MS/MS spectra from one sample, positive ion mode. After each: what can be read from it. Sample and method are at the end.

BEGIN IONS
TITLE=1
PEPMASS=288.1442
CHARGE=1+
253.107 100 C13H17O5+ (H2O + NH3 lost)
271.118 90 C13H19O6+ (NH3 lost)
235.097 81 C13H15O4+ (2 H2O + NH3 lost)
207.102 70 C12H15O3+ (CH7NO3 lost)
189.091 51 C12H13O2+ (CH9NO4 lost)
217.086 18 C13H13O3+ (H9NO3 lost)
179.107 18 C11H15O2+
225.112 18 C12H17O4+ (CH5NO2 lost)
161.096 18 C11H13O+
175.076 16 C11H11O2+
END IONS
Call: C13H22NO6+; most likely C13H18O6 as [M+NH4]+. No structure assigned. (p = 0.97). Elutes at 4.0 min.

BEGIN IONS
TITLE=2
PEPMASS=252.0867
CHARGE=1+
234.076 100 C12H12NO4+ (H2O lost)
252.087 27 C12H14NO5+ precursor
234.114 5
206.081 4 C11H12NO3+ (CH2O2 lost)
206.117 3
192.101 2
234.146 1
188.070 1
216.065 1
END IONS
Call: Ion formula C12H14NO5+; adduct and structure open. (p = 1.00). Elutes at 4.2 min.

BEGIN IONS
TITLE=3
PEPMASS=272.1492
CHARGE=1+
222.113 100 C12H16NO3+ (CH6O2 lost)
240.123 73 C12H18NO4+ (CH4O lost)
165.091 24 C10H13O2+
176.107 10 C11H14NO+ (C2H8O4 lost)
138.055 8 C7H8NO2+
193.086 8 C11H13O3+ (C2H9NO2 lost)
254.175 7
133.065 6 C9H9O+
236.165 6
237.112 5 C13H17O4+ (H2O + NH3 lost)
END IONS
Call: Ion formula C13H22NO5+; adduct and structure open. (p = 1.00). Elutes at 4.2 min.

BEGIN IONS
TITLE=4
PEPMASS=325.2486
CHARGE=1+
114.091 100 C6H12NO+
131.118 98 C6H15N2O+
325.249 69 C18H33N2O3+ precursor
257.186 24 C13H25N2O3+ (C5H8 lost)
199.181 14 C11H23N2O+
127.075 14 C7H11O2+
109.065 12 C7H9O+
85.065 11 C5H9O+
307.121 9
81.070 9 C6H9+
END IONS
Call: Ion formula C18H33N2O3+; adduct and structure open. (p = 1.00). Elutes at 4.3 min.

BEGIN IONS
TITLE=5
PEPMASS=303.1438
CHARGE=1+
189.091 100 C12H13O2+
221.117 73 C13H17O3+ (CH6O4 lost)
161.096 31 C11H13O+
147.080 26 C10H11O+
207.102 21 C12H15O3+ (C2H8O4 lost)
239.128 20 C13H19O4+ (CH2O2 + H2O lost)
249.112 14 C14H17O4+ (3 H2O lost)
179.107 13 C11H15O2+
235.097 13 C13H15O4+ (CH8O3 lost)
171.080 9 C12H11O+
END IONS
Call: C14H23O7+; most likely C14H22O7 as [M+H]+. No structure assigned. (p = 0.90). Elutes at 4.7 min.

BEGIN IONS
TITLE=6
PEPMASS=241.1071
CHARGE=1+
181.086 100 C10H13O3+ (C2H4O2 lost)
135.081 21 C9H11O+
195.102 11 C11H15O3+ (CH2O2 lost)
177.091 6 C11H13O2+ (CH2O2 + H2O lost)
223.097 5 C12H15O4+ (H2O lost)
223.133 5
163.075 5 C10H11O2+ (C2H6O3 lost)
224.165 5
107.086 4 C8H11+
149.096 4 C10H13O+ (C2H4O4 lost)
END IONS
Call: C12H17O5+; most likely C12H16O5 as [M+H]+. No structure assigned. (p = 0.92). Elutes at 4.8 min.

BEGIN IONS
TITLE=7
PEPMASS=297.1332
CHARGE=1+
297.132 100 C15H21O6+ precursor
233.117 88 C14H17O3+ (CH2O2 + H2O lost)
261.113 71 C15H17O4+ (2 H2O lost)
219.102 68 C13H15O3+ (C2H6O3 lost)
279.123 66 C15H19O5+ (H2O lost)
205.122 53 C13H17O2+ (C2H4O4 lost)
173.096 51 C12H13O+
191.107 49 C12H15O2+
215.107 48 C14H15O2+ (CH6O4 lost)
187.112 45 C13H15O+
END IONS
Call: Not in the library, but it fragments like Artemisitene (C=C1C(=O)OC2OC3(C)CCC4C(C)CCC1C24OO3) offset by +15.9949 = +O. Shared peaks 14, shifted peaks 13. Ion C15H21O6+, neutral C15H20O6. The formula is firmer than the structure. Elutes at 4.8 min.

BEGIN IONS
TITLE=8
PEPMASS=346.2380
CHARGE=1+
346.238 100 C21H32NO3+ precursor
190.123 27 C12H16NO+
171.117 8 C13H15+
105.070 7 C8H9+
100.076 6 C5H10NO+
293.139 4
311.113 4
311.149 4
123.080 3 C8H11O+
265.107 3
END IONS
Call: Ion formula C21H32NO3+; adduct and structure open. (p = 0.99). Elutes at 4.9 min.

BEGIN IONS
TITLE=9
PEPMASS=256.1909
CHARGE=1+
120.066 100 C4H10NO3+
188.128 57 C9H18NO3+ (C5H8 lost)
102.055 41 C4H8NO2+
87.044 14 C4H7O2+
170.118 7 C9H16NO2+ (C5H10O lost)
84.081 6 C5H10N+
132.066 5 C5H10NO3+
239.128 4
221.117 3
114.055 3
END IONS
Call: Ion formula C14H26NO3+; adduct and structure open. (p = 0.99). Elutes at 5.1 min.

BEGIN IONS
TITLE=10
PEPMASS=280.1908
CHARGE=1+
280.191 100 C16H26NO3+ precursor
84.081 52 C5H10N+
234.185 23 C15H24NO+ (CH2O2 lost)
234.112 8
262.109 7
206.191 7 C14H24N+ (C2H2O3 lost)
262.145 5
95.086 4 C7H11+
119.086 4 C9H11+
109.101 4 C8H13+
END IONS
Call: Ion formula C16H26NO3+; adduct and structure open. (p = 0.99). Elutes at 5.1 min.

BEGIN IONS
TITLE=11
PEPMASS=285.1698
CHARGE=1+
155.107 100 C9H15O2+
267.159 95 C15H23O4+ (H2O lost)
249.149 75 C15H21O3+ (2 H2O lost)
137.096 71 C9H13O+
135.117 60 C10H15+
231.138 59 C15H19O2+ (3 H2O lost)
95.086 54 C7H11+
97.065 44 C6H9O+
113.096 40 C7H13O+
133.101 35
END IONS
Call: Ion formula C15H25O5+; adduct and structure open. (p = 1.00). Elutes at 5.2 min.

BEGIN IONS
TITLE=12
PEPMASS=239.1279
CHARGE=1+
221.117 100 C13H17O3+ (H2O lost)
239.127 84 C13H19O4+ precursor
193.123 72 C12H17O2+ (CH2O2 lost)
161.096 65 C11H13O+ (C2H6O3 lost)
179.107 62 C11H15O2+ (C2H4O2 lost)
175.112 60 C12H15O+ (CH2O2 + H2O lost)
133.101 51
203.107 48 C13H15O2+ (2 H2O lost)
119.086 38 C9H11+
137.096 36 C9H13O+
END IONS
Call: Level 3: related to the [M+H-H2O]+ ion of artemisinin, CC1CCC2C(C)C(=O)OC3OC4(C)CCC1C32OO4, with -C2H2 (-26.0157 Da). 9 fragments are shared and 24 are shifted. That gives C13H19O4+. The formula is firmer than the structure. Elutes at 5.3 min.

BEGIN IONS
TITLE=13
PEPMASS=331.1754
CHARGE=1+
245.118 100 C15H17O3+ (CH10O4 lost)
227.107 58 C15H15O2+
277.144 53 C16H21O4+ (3 H2O lost)
217.123 44 C14H17O2+
199.112 38 C14H15O+
185.096 34 C13H13O+
263.128 31 C15H19O4+ (CH8O3 lost)
259.133 25 C16H19O3+ (H8O4 lost)
157.101 16 C12H13+
203.107 16 C13H15O2+
END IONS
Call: C16H27O7+; most likely C16H26O7 as [M+H]+. No structure assigned. (p = 0.98). Elutes at 5.3 min.

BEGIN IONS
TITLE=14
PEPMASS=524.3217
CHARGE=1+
524.323 100 C28H46NO8+ precursor
110.097 60 C7H12N+
506.312 54 C28H44NO7+ (H2O lost)
450.322 9 C26H44NO5+ (C2H2O3 lost)
488.302 8 C28H42NO6+ (2 H2O lost)
93.070 5 C7H9+
95.049 4 C6H7O+
96.081 3 C6H10N+
81.070 3 C6H9+
97.065 3 C6H9O+
END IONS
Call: Ion formula C28H46NO8+; adduct and structure open. (p = 0.99). Elutes at 5.5 min.

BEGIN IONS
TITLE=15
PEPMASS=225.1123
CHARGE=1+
179.107 100 C11H15O2+ (CH2O2 lost)
161.096 40 C11H13O+ (CH2O2 + H2O lost)
225.112 29 C12H17O4+ precursor
207.102 29 C12H15O3+ (H2O lost)
119.086 29 C9H11+
189.091 28 C12H13O2+ (2 H2O lost)
165.091 27 C10H13O2+ (C2H4O2 lost)
147.081 20 C10H11O+ (C2H6O3 lost)
133.101 18
107.086 17 C8H11+
END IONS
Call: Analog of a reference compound (CC(C(=O)O)=C1CCC2(C)CCC(O)C(C)C2C1=O); mass difference -42.0470, -C3H6. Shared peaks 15, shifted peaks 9. Likely C12H16O4, observed as [M+H]+. Treat the relationship as a lead only. Elutes at 5.6 min.

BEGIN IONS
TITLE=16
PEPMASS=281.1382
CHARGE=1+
281.137 100 C15H21O5+ precursor
263.128 30 C15H19O4+ (H2O lost)
217.123 25 C14H17O2+ (CH2O2 + H2O lost)
235.133 20 C14H19O3+ (CH2O2 lost)
175.112 18 C12H15O+
203.107 17 C13H15O2+ (C2H6O3 lost)
245.117 15 C15H17O3+ (2 H2O lost)
133.101 14
189.127 14 C13H17O+ (C2H4O4 lost)
221.117 13 C13H17O3+ (C2H4O2 lost)
END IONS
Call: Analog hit: artemisinin | CC1CCC2C(C)C(=O)OC3OC4(C)CCC1C32OO4 | [M+H-H2O]+ | delta +15.9949 | +O. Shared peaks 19, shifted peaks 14. That gives C15H21O5+. The scaffold is a hypothesis. Elutes at 5.8 min.

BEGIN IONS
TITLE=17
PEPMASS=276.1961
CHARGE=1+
276.196 100 C17H26NO2+ precursor
112.076 65 C6H10NO+
183.102 14
178.123 10 C11H16NO+ (C6H10O lost)
160.112 8 C11H14N+
82.065 5 C5H8N+
94.065 4 C6H8N+
181.086 4
95.049 3 C6H7O+
274.180 3
END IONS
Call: Ion formula C17H26NO2+; adduct and structure open. (p = 0.97). Elutes at 5.8 min.
Chance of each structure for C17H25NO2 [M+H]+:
  0.07 Magellanine, CC1=CC(=O)C23CC4CN(C)CCC4C2C(O)CC3C1
  0.06 Lycoflexine, CC1CC(=O)C23CCCN4CCCC2(C4)C(=O)CC3C1
  0.87 other

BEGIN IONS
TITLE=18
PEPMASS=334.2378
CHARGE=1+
334.238 100 C20H32NO3+ precursor
292.227 32 C18H30NO2+ (C2H2O lost)
274.217 29 C18H28NO+ (C2H4O2 lost)
316.157 4
93.070 2 C7H9+
288.162 2
114.092 2 C6H12NO+
190.108 2
316.228 2 C20H30NO2+ (H2O lost)
121.101 2
END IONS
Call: Ion formula C20H32NO3+; adduct and structure open. (p = 1.00). Elutes at 5.8 min.

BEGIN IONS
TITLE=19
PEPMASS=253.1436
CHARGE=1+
235.133 100 C14H19O3+ (H2O lost)
207.138 96 C13H19O2+ (CH2O2 lost)
253.143 76 C14H21O4+ precursor
217.123 54 C14H17O2+ (2 H2O lost)
193.122 35 C12H17O2+ (C2H4O2 lost)
189.128 30 C13H17O+ (CH2O2 + H2O lost)
97.065 29 C6H9O+
151.076 21 C9H11O2+
175.112 21 C12H15O+ (C2H6O3 lost)
151.112 19 C10H15O+
END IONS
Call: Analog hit: artemisinin | CC1CCC2C(C)C(=O)OC3OC4(C)CCC1C32OO4 | [M+H-H2O]+ | delta -12.0000 | -C. (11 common, 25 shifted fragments) Ion formula C14H21O4+. The formula is firmer than the structure. Elutes at 6.1 min.

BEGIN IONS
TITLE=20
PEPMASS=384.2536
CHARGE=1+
384.254 100 C24H34NO3+ precursor
215.167 36 C15H21N+•
200.144 17 C14H18N+
214.159 7 C15H20N+
349.165 4
117.091 4 C6H13O2+
270.222 4 C19H28N+
331.154 3
303.159 3
367.176 3
END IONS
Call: Ion formula C24H34NO3+; adduct and structure open. (p = 0.91). Elutes at 6.4 min.

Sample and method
Source given for the study: environmental samples
MS platform: Q Exactive
Extract: solid phase extraction (PPL), methanol
Material: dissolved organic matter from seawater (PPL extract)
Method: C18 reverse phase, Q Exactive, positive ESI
Project: Lab ETNP 2017 and 2018
MassIVE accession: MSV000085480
